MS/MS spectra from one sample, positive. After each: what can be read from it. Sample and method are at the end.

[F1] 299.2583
mz=81.0690, intensity=10, annotation=C6H9+
mz=97.1003, intensity=13, annotation=C7H13+
mz=111.1163, intensity=11, annotation=C8H15+
mz=123.1169, intensity=9, annotation=C9H15+
mz=141.1268, intensity=36, annotation=C9H17O+
mz=245.2256, intensity=14, annotation=C18H29+
mz=253.2522, intensity=23, annotation=C17H33O+
mz=263.2369, intensity=20, annotation=C18H31O+
mz=281.2476, intensity=19
mz=299.2585, intensity=100, annotation=C18H35O3+ (precursor)
What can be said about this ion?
The ion is C18H35O3+. Estimated probability 1.00. Retention time: 6.6 min.

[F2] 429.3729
mz=163.1145, intensity=9
mz=165.0905, intensity=36, annotation=C10H13O2+
mz=166.0923, intensity=8
mz=167.0691, intensity=5
mz=191.1065, intensity=6, annotation=C12H15O2+
mz=205.1226, intensity=7, annotation=C13H17O2+
mz=289.2182, intensity=5
mz=303.2377, intensity=5
mz=427.3036, intensity=16
mz=429.3714, intensity=100, annotation=C29H49O2+ (precursor)
Annotation?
The ion is C29H49O2+. Estimated probability 0.98. Retention time: 9.1 min.

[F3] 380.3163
mz=100.0776, intensity=8
mz=118.0868, intensity=100, annotation=C5H12NO2+
mz=119.0895, intensity=8
mz=143.0009, intensity=9
mz=161.1329, intensity=7
mz=173.1452, intensity=8
mz=194.9919, intensity=8
mz=245.2223, intensity=9
mz=334.3070, intensity=11
mz=380.3143, intensity=25, annotation=C23H42NO3+ (precursor)
Best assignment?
C23H42NO3+; most likely C23H41NO3 as [M+H]+. No structure assigned. Likely class: Carboxylic acids and derivatives. Estimated probability 0.93. Retention time: 7.1 min.

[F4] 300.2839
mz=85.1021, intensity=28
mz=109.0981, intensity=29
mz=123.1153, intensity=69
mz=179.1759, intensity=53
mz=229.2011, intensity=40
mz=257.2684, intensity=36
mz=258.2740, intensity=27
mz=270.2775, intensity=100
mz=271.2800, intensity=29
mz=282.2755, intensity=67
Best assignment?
No annotation. Retention time: 7.1 min.

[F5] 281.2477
mz=81.0697, intensity=37, annotation=C6H9+
mz=83.0844, intensity=22, annotation=C6H11+
mz=95.0845, intensity=21, annotation=C7H11+
mz=97.1008, intensity=26, annotation=C7H13+
mz=107.0849, intensity=21, annotation=C8H11+
mz=123.1158, intensity=19, annotation=C9H15+
mz=141.1275, intensity=100, annotation=C9H17O+
mz=245.2257, intensity=23, annotation=C18H29+
mz=253.2522, intensity=22, annotation=C17H33O+
mz=281.2478, intensity=33, annotation=C18H33O2+ (precursor)
Best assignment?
The ion is C18H33O2+. Estimated probability 1.00. Retention time: 6.6 min.

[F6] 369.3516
mz=109.1002, intensity=7, annotation=C8H13+
mz=123.1145, intensity=5
mz=135.1159, intensity=10, annotation=C10H15+
mz=147.1165, intensity=13, annotation=C11H15+
mz=149.1324, intensity=6, annotation=C11H17+
mz=161.1322, intensity=16, annotation=C12H17+
mz=175.1483, intensity=7, annotation=C13H19+
mz=215.1796, intensity=5, annotation=C16H23+
mz=233.2282, intensity=5
mz=369.3510, intensity=100, annotation=C27H45+ (precursor)
Annotation?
The ion is C27H45+. Likely class: Steroids and steroid derivatives. Possibly formed in the source. Estimated probability 1.00. Retention time: 9.6 min.

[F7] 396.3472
mz=81.0651, intensity=3
mz=86.0951, intensity=89
mz=87.0978, intensity=8
mz=132.1016, intensity=100, annotation=C6H14NO2+
mz=247.2426, intensity=4
mz=265.2505, intensity=5
mz=307.2983, intensity=3
mz=350.3401, intensity=11, annotation=C23H44NO+
mz=379.3365, intensity=4
mz=396.3484, intensity=30, annotation=C24H46NO3+ (precursor)
What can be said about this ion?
FA 18:1 amide of leucine, C24H45NO3, [M+H]+ (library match). Retention time: 7.6 min.

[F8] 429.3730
mz=82.0756, intensity=5
mz=145.0988, intensity=9
mz=149.0952, intensity=7, annotation=C10H13O+
mz=165.0903, intensity=54, annotation=C10H13O2+
mz=191.1032, intensity=6
mz=201.1292, intensity=10
mz=205.1175, intensity=15
mz=317.2532, intensity=6
mz=427.3059, intensity=12
mz=429.3712, intensity=100, annotation=C29H49O2+ (precursor)
What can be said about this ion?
The ion is C29H49O2+. Estimated probability 0.98. Retention time: 8.3 min.

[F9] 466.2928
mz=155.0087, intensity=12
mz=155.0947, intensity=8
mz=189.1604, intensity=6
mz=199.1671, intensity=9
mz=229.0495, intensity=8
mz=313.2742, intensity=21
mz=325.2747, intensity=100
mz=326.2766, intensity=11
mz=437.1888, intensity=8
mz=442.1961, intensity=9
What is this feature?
LPE 17:1, C22H44NO7P, [M+H]+; lysophosphatidylethanolamine by its class-specific fragments. The chain is known only by its carbons and double bonds. Retention time: 5.7 min.

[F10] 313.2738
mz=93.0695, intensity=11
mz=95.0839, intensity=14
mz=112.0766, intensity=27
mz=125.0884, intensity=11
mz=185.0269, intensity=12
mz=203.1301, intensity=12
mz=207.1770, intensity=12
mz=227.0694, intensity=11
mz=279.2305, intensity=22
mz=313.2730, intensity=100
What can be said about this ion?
Unassigned. Retention time: 5.5 min.

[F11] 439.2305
mz=107.0844, intensity=2, annotation=C8H11+
mz=121.1008, intensity=4, annotation=C9H13+
mz=135.1165, intensity=4, annotation=C10H15+
mz=177.1647, intensity=5
mz=319.1872, intensity=8, annotation=C17H28NaO4+
mz=320.1930, intensity=2
mz=379.2076, intensity=19, annotation=C19H32NaO6+
mz=380.2099, intensity=3
mz=437.2537, intensity=9
mz=439.2300, intensity=100, annotation=C21H36NaO8+ (precursor)
Best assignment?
C21H36NaO8+; most likely C21H36O8 as [M+Na]+. No structure assigned. Likely class: Carboxylic acids and derivatives. Estimated probability 0.97. Retention time: 5.7 min.

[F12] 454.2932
mz=216.0624, intensity=6, annotation=C5H15NO6P+
mz=282.2796, intensity=10
mz=283.2829, intensity=2
mz=313.2740, intensity=100
mz=314.2774, intensity=19
mz=315.2800, intensity=3
mz=393.2401, intensity=8, annotation=C19H38O6P+
mz=436.2821, intensity=20, annotation=C21H43NO6P+
mz=437.2859, intensity=4
mz=454.2932, intensity=46, annotation=C21H45NO7P+ (precursor)
What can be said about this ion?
lysophosphatidylethanolamine; LPE 16:0; C21H44NO7P; [M+H]+. The spectrum gives chain length, not branching or attachment site. Retention time: 5.8 min.

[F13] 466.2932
mz=155.0094, intensity=4, annotation=C3H8O5P+
mz=216.0642, intensity=7
mz=294.2794, intensity=11
mz=313.2742, intensity=5
mz=325.2746, intensity=100
mz=326.2735, intensity=17
mz=405.2437, intensity=7
mz=448.2832, intensity=21
mz=449.2783, intensity=5
mz=466.2942, intensity=47, annotation=C22H45NO7P+ (precursor)
Which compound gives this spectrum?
[M+H]+ of LPE 17:1, C22H44NO7P (rule-based lipid annotation). The chain is known only by its carbons and double bonds. Retention time: 5.7 min.

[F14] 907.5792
mz=282.2791, intensity=3
mz=313.2738, intensity=47, annotation=C19H37O3+
mz=314.2763, intensity=8
mz=393.2386, intensity=3
mz=436.2816, intensity=9
mz=437.2847, intensity=3
mz=454.2927, intensity=100
mz=455.2954, intensity=25
mz=456.2973, intensity=3
mz=907.5797, intensity=8, annotation=C42H89N2O14P2+ (precursor)
Identity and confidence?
The ion is C42H89N2O14P2+. Estimated probability 1.00. Retention time: 5.8 min.

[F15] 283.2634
mz=83.0844, intensity=34, annotation=C6H11+
mz=85.1004, intensity=32, annotation=C6H13+
mz=97.1006, intensity=31, annotation=C7H13+
mz=125.0953, intensity=27, annotation=C8H13O+
mz=135.1162, intensity=33, annotation=C10H15+
mz=139.1108, intensity=37, annotation=C9H15O+
mz=149.1323, intensity=41, annotation=C11H17+
mz=153.1278, intensity=30, annotation=C10H17O+
mz=247.2426, intensity=92
mz=265.2524, intensity=100, annotation=C18H33O+
What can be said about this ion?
The ion is C18H35O2+. Estimated probability 1.00. Retention time: 6.5 min.

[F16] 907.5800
mz=282.2814, intensity=6
mz=313.2733, intensity=59, annotation=C19H37O3+
mz=314.2779, intensity=12
mz=393.2411, intensity=3
mz=436.2834, intensity=10, annotation=C28H38NO3+
mz=437.2859, intensity=3
mz=454.2930, intensity=100, annotation=C28H40NO4+
mz=455.2962, intensity=22
mz=456.2978, intensity=4
mz=907.5794, intensity=8, annotation=C42H89N2O14P2+ (precursor)
What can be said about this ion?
The ion is C42H89N2O14P2+. Likely class: Glycerophospholipids. Estimated probability 1.00. Retention time: 5.8 min.

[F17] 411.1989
mz=93.0689, intensity=2, annotation=C7H9+
mz=107.0846, intensity=2, annotation=C8H11+
mz=121.0994, intensity=2
mz=149.1322, intensity=15, annotation=C11H17+
mz=291.1580, intensity=4, annotation=C17H23O4+
mz=349.2018, intensity=2
mz=351.1779, intensity=12, annotation=C19H27O6+
mz=352.1778, intensity=2
mz=409.2187, intensity=8
mz=411.1989, intensity=100, annotation=C19H32NaO8+ (precursor)
Annotation?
C19H32NaO8+; most likely C19H32O8 as [M+Na]+. No structure assigned. Likely class: Carboxylic acids and derivatives. Estimated probability 0.96. Retention time: 5.3 min.

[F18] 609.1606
mz=163.0394, intensity=49
mz=193.0488, intensity=19, annotation=C10H9O4+
mz=207.0645, intensity=100, annotation=C11H11O4+
mz=237.0760, intensity=56
mz=238.0808, intensity=12
mz=399.1069, intensity=30, annotation=C21H19O8+
mz=429.1198, intensity=36
mz=430.1227, intensity=10
mz=577.1326, intensity=12, annotation=C30H25O12+
mz=591.1494, intensity=25, annotation=C31H27O12+
Best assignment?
C31H29O13+; most likely C31H28O13 as [M+H]+. No structure assigned. Estimated probability 0.96. Retention time: 5.7 min.

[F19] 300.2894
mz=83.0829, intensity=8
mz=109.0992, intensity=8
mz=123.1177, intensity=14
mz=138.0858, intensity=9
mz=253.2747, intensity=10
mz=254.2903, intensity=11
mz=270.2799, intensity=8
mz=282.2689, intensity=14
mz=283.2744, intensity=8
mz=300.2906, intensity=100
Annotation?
Unassigned. Retention time: 7.0 min.

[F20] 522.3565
mz=104.1063, intensity=27, annotation=C5H14NO+
mz=131.0835, intensity=10
mz=184.0736, intensity=88, annotation=C5H15NO4P+
mz=185.0776, intensity=11
mz=203.1794, intensity=36, annotation=C15H23+
mz=353.3057, intensity=25, annotation=C25H39N+•
mz=403.2390, intensity=15
mz=463.2697, intensity=37
mz=465.2453, intensity=24
mz=522.3529, intensity=100, annotation=C26H53NO7P+ (precursor)
What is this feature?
Level 3: LPC 18:1 | C26H52NO7P | [M+H]+. Double-bond position and branching are not determined. Retention time: 6.0 min.

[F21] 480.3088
mz=121.1020, intensity=5
mz=177.1642, intensity=4, annotation=C13H21+
mz=216.0639, intensity=5
mz=308.2967, intensity=13
mz=339.2896, intensity=100
mz=340.2936, intensity=30
mz=419.2582, intensity=11
mz=462.2960, intensity=24, annotation=C23H45NO6P+
mz=463.3029, intensity=8
mz=480.3071, intensity=83, annotation=C23H47NO7P+ (precursor)
What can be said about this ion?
Level 3: LPE 18:1 | C23H46NO7P | [M+H]+. Double-bond position and branching are not determined. Retention time: 6.0 min.

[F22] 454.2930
mz=216.0627, intensity=5, annotation=C5H15NO6P+
mz=282.2793, intensity=10
mz=283.2831, intensity=2
mz=313.2737, intensity=100, annotation=C19H37O3+
mz=314.2771, intensity=20
mz=315.2807, intensity=2
mz=393.2409, intensity=8
mz=436.2823, intensity=19, annotation=C21H43NO6P+
mz=437.2878, intensity=4
mz=454.2929, intensity=50, annotation=C21H45NO7P+ (precursor)
What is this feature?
lysophosphatidylethanolamine; LPE 16:0; C21H44NO7P; [M+H]+. Retention time: 5.8 min.

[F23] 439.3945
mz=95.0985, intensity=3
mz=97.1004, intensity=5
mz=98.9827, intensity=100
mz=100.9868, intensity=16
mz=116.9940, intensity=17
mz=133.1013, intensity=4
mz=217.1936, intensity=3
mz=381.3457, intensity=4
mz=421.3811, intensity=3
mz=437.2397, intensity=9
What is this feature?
No confident match or formula. Retention time: 8.9 min.

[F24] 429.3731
mz=149.0957, intensity=8, annotation=C10H13O+
mz=163.1105, intensity=5, annotation=C11H15O+
mz=165.0898, intensity=50, annotation=C10H13O2+
mz=177.0897, intensity=6, annotation=C11H13O2+
mz=191.1075, intensity=6
mz=205.1218, intensity=13, annotation=C13H17O2+
mz=219.1400, intensity=5
mz=411.3555, intensity=7
mz=427.3077, intensity=10
mz=429.3707, intensity=100, annotation=C29H49O2+ (precursor)
Which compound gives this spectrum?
The ion is C29H49O2+. Estimated probability 0.99. Retention time: 8.3 min.

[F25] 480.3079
mz=97.1018, intensity=4
mz=265.2481, intensity=7
mz=308.2938, intensity=5, annotation=C20H38NO+
mz=339.2903, intensity=100
mz=340.2922, intensity=22
mz=341.2913, intensity=4
mz=415.1844, intensity=4
mz=419.2508, intensity=5
mz=462.2972, intensity=19, annotation=C23H45NO6P+
mz=480.3106, intensity=47, annotation=C23H47NO7P+ (precursor)
What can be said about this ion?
LPE 18:1, C23H46NO7P, [M+H]+; lysophosphatidylethanolamine by its class-specific fragments. Double-bond position and branching are not determined. Retention time: 5.9 min.

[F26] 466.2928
mz=155.0104, intensity=5, annotation=C3H8O5P+
mz=216.0643, intensity=7
mz=294.2791, intensity=7, annotation=C19H36NO+
mz=313.2726, intensity=4, annotation=C19H37O3+
mz=325.2740, intensity=100
mz=326.2779, intensity=25
mz=405.2427, intensity=5
mz=448.2808, intensity=24, annotation=C22H43NO6P+
mz=449.2834, intensity=4
mz=466.2923, intensity=51, annotation=C22H45NO7P+ (precursor)
What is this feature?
lysophosphatidylethanolamine; LPE 17:1; C22H44NO7P; [M+H]+. The chain is known only by its carbons and double bonds. Retention time: 5.8 min.

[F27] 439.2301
mz=95.0841, intensity=4
mz=121.1003, intensity=2, annotation=C9H13+
mz=177.1633, intensity=6, annotation=C13H21+
mz=319.1861, intensity=11, annotation=C17H28NaO4+
mz=320.1949, intensity=3
mz=377.2303, intensity=3
mz=379.2087, intensity=17, annotation=C19H32NaO6+
mz=380.2125, intensity=4
mz=437.2495, intensity=5
mz=439.2301, intensity=100, annotation=C21H36NaO8+ (precursor)
Which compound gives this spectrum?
C21H36NaO8+; most likely C21H36O8 as [M+Na]+. No structure assigned. Likely class: Carboxylic acids and derivatives. Estimated probability 0.98. Retention time: 5.7 min.

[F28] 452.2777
mz=95.0864, intensity=10
mz=171.1396, intensity=7
mz=216.0684, intensity=12
mz=237.2300, intensity=7
mz=280.2635, intensity=10, annotation=C18H34NO+
mz=311.2578, intensity=100, annotation=C19H35O3+
mz=312.2599, intensity=23
mz=423.1839, intensity=8
mz=434.2661, intensity=21, annotation=C21H41NO6P+
mz=452.2735, intensity=60, annotation=C21H43NO7P+ (precursor)
Annotation?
LPE 16:1, C21H42NO7P, [M+H]+; lysophosphatidylethanolamine by its class-specific fragments. Retention time: 5.5 min.

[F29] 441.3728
mz=135.1166, intensity=23, annotation=C10H15+
mz=149.1318, intensity=24, annotation=C11H17+
mz=163.1490, intensity=21
mz=203.1786, intensity=24, annotation=C15H23+
mz=219.1761, intensity=19
mz=221.1878, intensity=25
mz=233.1934, intensity=20
mz=423.3618, intensity=73, annotation=C30H47O+
mz=424.3643, intensity=25
mz=441.3730, intensity=100, annotation=C30H49O2+ (precursor)
What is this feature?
The ion is C30H49O2+. Likely class: Prenol lipids. Estimated probability 1.00. Retention time: 6.6 min.

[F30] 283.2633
mz=83.0845, intensity=40, annotation=C6H11+
mz=85.1001, intensity=45, annotation=C6H13+
mz=97.1007, intensity=37, annotation=C7H13+
mz=139.1096, intensity=40
mz=153.1253, intensity=36
mz=163.1470, intensity=36
mz=177.1643, intensity=40
mz=247.2417, intensity=100, annotation=C18H31+
mz=265.2516, intensity=99, annotation=C18H33O+
mz=283.2607, intensity=48, annotation=C18H35O2+ (precursor)
What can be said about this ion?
The ion is C18H35O2+. Estimated probability 1.00. Retention time: 7.8 min.

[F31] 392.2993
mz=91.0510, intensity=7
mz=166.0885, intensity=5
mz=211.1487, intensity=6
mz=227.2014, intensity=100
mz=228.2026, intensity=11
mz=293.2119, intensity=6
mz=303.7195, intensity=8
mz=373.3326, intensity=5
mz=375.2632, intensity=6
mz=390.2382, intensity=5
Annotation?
No confident match or formula. Retention time: 7.2 min.

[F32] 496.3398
mz=104.1066, intensity=21, annotation=C5H14NO+
mz=106.1105, intensity=2
mz=124.9995, intensity=7, annotation=C2H6O4P+
mz=133.0835, intensity=2
mz=184.0736, intensity=70, annotation=C5H15NO4P+
mz=185.0766, intensity=3
mz=258.1121, intensity=3
mz=313.2762, intensity=4
mz=478.3239, intensity=3
mz=496.3405, intensity=100, annotation=C24H51NO7P+ (precursor)
Annotation?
Fragments are those of a lysophosphatidylcholine. Mass fits LPC 16:0, C24H50NO7P, as [M+H]+. Branching and the place of the chain on the backbone are not determined. Retention time: 5.9 min.

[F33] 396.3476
mz=86.0957, intensity=59, annotation=C5H12N+
mz=132.1011, intensity=100, annotation=C6H14NO2+
mz=133.1044, intensity=5
mz=173.0936, intensity=2
mz=350.3413, intensity=10, annotation=C23H44NO+
mz=351.3416, intensity=3
mz=378.3355, intensity=6, annotation=C24H44NO2+
mz=379.3377, intensity=2
mz=396.3463, intensity=30, annotation=C24H46NO3+ (precursor)
Best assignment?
FA 18:1 amide of leucine, C24H45NO3, [M+H]+ (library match). Double-bond position and branching are not determined. Compound class: N-acyl amide. Retention time: 7.6 min.

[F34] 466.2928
mz=81.0687, intensity=4
mz=199.1711, intensity=10
mz=229.0523, intensity=3
mz=271.1549, intensity=7
mz=272.1536, intensity=3
mz=294.2827, intensity=5
mz=313.2710, intensity=6
mz=325.2732, intensity=100, annotation=C20H37O3+
mz=326.2764, intensity=15
mz=466.2919, intensity=6, annotation=C22H45NO7P+ (precursor)
What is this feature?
LPE 17:1, C22H44NO7P, [M+H]+; lysophosphatidylethanolamine by its class-specific fragments. Double-bond position and branching are not determined. Retention time: 5.6 min.

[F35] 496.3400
mz=86.0945, intensity=4
mz=89.0603, intensity=2
mz=104.1063, intensity=21, annotation=C5H14NO+
mz=124.9990, intensity=7, annotation=C2H6O4P+
mz=133.0890, intensity=1
mz=155.0105, intensity=2
mz=184.0732, intensity=69, annotation=C5H15NO4P+
mz=185.0758, intensity=6
mz=478.3268, intensity=4, annotation=C24H49NO6P+
mz=496.3397, intensity=100, annotation=C24H51NO7P+ (precursor)
What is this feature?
lysophosphatidylcholine; LPC 16:0; C24H50NO7P; [M+H]+. The spectrum gives chain length, not branching or attachment site. Retention time: 5.9 min.

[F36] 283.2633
mz=83.0848, intensity=33, annotation=C6H11+
mz=85.1004, intensity=32, annotation=C6H13+
mz=97.1004, intensity=31, annotation=C7H13+
mz=125.0954, intensity=27, annotation=C8H13O+
mz=135.1167, intensity=38, annotation=C10H15+
mz=139.1113, intensity=33, annotation=C9H15O+
mz=149.1322, intensity=35, annotation=C11H17+
mz=153.1268, intensity=33, annotation=C10H17O+
mz=247.2422, intensity=98
mz=265.2525, intensity=100, annotation=C18H33O+
Best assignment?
The ion is C18H35O2+. Estimated probability 1.00. Retention time: 6.5 min.

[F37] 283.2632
mz=83.0846, intensity=58, annotation=C6H11+
mz=95.0849, intensity=46, annotation=C7H11+
mz=97.0998, intensity=50
mz=115.0750, intensity=31, annotation=C6H11O2+
mz=121.0996, intensity=46
mz=135.1148, intensity=54
mz=139.1111, intensity=44, annotation=C9H15O+
mz=149.1295, intensity=34
mz=247.2412, intensity=100, annotation=C18H31+
mz=265.2515, intensity=83, annotation=C18H33O+
Best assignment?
The ion is C18H35O2+. Estimated probability 1.00. Retention time: 7.7 min.

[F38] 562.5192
mz=264.2676, intensity=91, annotation=C18H34N+
mz=265.2690, intensity=20
mz=281.2930, intensity=18
mz=282.2776, intensity=100, annotation=C18H36NO+
mz=283.2843, intensity=19
mz=299.3054, intensity=23
mz=310.3091, intensity=95, annotation=C20H40NO+
mz=544.5091, intensity=57
mz=559.3777, intensity=64
mz=560.3876, intensity=33
Identity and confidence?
Fragments are those of a ceramide. Mass fits Cer 18:1;O2/18:2, C36H67NO3, as [M+H]+. Retention time: 9.5 min.

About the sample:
Sample origin: Homo sapiens
Mass spectrometer: maXis
Preparation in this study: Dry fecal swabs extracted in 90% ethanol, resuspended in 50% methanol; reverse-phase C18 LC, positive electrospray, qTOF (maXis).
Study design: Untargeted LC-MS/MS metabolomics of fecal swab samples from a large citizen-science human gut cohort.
Material: feces
Clinical group: healthy
Extract: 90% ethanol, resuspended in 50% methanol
Title: AmericanGut3K dataset
Keywords: Fecal
